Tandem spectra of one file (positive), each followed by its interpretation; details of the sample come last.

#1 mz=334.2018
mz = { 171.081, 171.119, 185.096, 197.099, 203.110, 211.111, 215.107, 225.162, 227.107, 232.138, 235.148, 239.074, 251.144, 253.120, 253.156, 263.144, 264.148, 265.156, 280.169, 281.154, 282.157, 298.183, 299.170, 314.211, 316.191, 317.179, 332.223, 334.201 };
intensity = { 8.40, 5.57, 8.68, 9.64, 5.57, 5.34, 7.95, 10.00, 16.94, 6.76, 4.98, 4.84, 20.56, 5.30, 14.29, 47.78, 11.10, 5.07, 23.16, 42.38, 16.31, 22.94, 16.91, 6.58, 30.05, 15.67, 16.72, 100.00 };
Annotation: The ion is C19H28NO4+. Retention 3.5 min.
Peak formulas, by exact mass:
  171.081: C12H11O+
  171.119: C13H15+
  185.096: C13H13O+
  215.107: C14H15O2+
  235.148: C18H19+
  251.144: C18H19O+
  263.144: C19H19O+
  280.169: C19H22NO+
  281.154: C19H21O2+
  298.183: C19H24NO2+
  316.191: C19H26NO3+
  317.179: C19H25O4+
  334.201: precursor

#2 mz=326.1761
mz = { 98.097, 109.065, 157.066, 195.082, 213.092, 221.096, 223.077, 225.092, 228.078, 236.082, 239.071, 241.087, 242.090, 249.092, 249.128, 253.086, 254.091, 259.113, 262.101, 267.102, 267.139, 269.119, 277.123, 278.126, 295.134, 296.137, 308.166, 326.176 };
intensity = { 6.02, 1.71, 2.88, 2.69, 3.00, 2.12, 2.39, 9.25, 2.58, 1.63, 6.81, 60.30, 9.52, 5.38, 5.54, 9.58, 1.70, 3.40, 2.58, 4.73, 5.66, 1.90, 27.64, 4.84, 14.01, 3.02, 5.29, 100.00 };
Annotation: The ion is C20H24NO3+. Retention 3.6 min.
Peak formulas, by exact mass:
  98.097: C6H12N+
  157.066: C11H9O+
  195.082: C14H11O+
  213.092: C14H13O2+
  225.092: C15H13O2+
  239.071: C15H11O3+
  241.087: C15H13O3+
  249.092: C17H13O2+
  249.128: C18H17O+
  253.086: C16H13O3+
  259.113: C19H15O+
  267.102: C17H15O3+
  267.139: C18H19O2+
  277.123: C19H17O2+
  295.134: C19H19O3+
  308.166: C20H22NO2+
  326.176: precursor

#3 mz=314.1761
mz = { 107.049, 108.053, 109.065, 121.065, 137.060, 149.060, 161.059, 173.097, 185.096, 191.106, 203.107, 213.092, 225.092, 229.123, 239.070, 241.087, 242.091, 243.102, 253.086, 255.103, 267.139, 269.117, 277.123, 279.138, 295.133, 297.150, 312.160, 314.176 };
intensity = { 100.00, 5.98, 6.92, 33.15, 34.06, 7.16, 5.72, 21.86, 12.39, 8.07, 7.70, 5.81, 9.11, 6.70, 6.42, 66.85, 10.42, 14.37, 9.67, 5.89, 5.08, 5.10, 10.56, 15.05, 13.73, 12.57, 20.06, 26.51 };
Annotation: The ion is C19H24NO3+. Retention 3.6 min.
Peak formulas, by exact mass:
  107.049: C7H7O+
  109.065: C7H9O+
  121.065: C8H9O+
  149.060: C9H9O2+
  161.059: C10H9O2+
  173.097: C12H13O+
  185.096: C13H13O+
  203.107: C13H15O2+
  213.092: C14H13O2+
  225.092: C15H13O2+
  229.123: C15H17O2+
  241.087: C15H13O3+
  243.102: C15H15O3+
  255.103: C16H15O3+
  267.139: C18H19O2+
  269.117: C17H17O3+
  279.138: C19H19O2+
  297.150: C19H21O3+
  314.176: precursor

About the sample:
Sample origin: Ceratotherium simum simum
Instrument: maXis
Study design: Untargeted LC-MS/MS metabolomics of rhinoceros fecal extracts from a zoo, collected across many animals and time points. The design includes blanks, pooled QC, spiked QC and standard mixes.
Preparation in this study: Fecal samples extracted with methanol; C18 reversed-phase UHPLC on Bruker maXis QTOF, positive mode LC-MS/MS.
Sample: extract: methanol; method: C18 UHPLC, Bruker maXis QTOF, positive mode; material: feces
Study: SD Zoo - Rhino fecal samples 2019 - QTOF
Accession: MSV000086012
